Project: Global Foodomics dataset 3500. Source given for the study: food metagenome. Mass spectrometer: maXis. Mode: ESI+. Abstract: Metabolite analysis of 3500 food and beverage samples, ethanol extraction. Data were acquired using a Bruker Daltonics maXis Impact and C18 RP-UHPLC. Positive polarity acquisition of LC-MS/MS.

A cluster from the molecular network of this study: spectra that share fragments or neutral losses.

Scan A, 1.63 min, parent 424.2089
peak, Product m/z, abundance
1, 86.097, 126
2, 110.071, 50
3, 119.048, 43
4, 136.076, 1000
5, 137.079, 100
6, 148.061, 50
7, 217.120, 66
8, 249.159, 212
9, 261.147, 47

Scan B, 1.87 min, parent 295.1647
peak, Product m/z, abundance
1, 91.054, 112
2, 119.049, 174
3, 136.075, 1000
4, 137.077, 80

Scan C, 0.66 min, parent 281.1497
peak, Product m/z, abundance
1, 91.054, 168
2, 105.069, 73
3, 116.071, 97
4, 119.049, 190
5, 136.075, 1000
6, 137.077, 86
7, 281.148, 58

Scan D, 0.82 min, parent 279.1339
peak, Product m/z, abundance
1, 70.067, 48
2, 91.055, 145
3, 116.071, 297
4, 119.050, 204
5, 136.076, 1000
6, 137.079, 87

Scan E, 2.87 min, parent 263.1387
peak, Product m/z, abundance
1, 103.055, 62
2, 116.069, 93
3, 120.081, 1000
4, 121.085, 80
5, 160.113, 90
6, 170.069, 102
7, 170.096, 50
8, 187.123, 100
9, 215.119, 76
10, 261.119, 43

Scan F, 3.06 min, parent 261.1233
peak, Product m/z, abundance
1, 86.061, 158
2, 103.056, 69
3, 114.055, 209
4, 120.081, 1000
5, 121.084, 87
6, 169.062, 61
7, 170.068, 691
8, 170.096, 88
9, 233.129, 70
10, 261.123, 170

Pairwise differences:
B = D +CH4 (16.031)
B = C +CH2 (14.015)
A = B +C5H7NO3 (129.044)
D = E +O (15.995)
E = F +H2 (2.015)

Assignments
B: Assigned ions: 136.075 C8H10NO+, 119.049 C8H7O+, 91.054 C7H7+. [M+H]+ of C15H22N2O4: H-Tyr-Leu-OH, CC(C)CC(NC(=O)C(N)Cc1ccc(O)cc1)C(=O)O, or an isomer much like it. Class: Carboxylic acids and derivatives. Confidence 0.95.
D: [M+H]+ of tyrosyl-proline (C14H18N2O4); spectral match. NC(Cc1ccc(O)cc1)C(=O)N1CCCC1C(=O)O. (Organic acids and derivatives / Carboxylic acids and derivatives)
C: Diagnostic: 136.075 tyrosine immonium, 91.054 benzyl/tropylium. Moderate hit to Tyrosyl-Valine, CC(C)C(NC(=O)C(N)Cc1ccc(O)cc1)C(=O)O; C14H20N2O4 as [M+H]+. The formula is firmer than the structure. Class: Organic acids and derivatives / Carboxylic acids and derivatives.
A: Main product ions: 249.159 C14H21N2O2+, 136.076 C8H10NO+. C20H30N3O7+; most likely C20H29N3O7 as [M+H]+. No structure assigned. Confidence 0.99.
E: C14H19N2O3+; most likely C14H18N2O3 as [M+H]+. No structure assigned. Class: Carboxylic acids and derivatives.
F: C14H16N2O3, [M+H]+: cyclo(Phe-4-Hyp) or an isomer (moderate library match). O=C1NC(Cc2ccccc2)C(=O)N2CC(O)CC12. Class: Organic acids and derivatives > Carboxylic acids and derivatives.
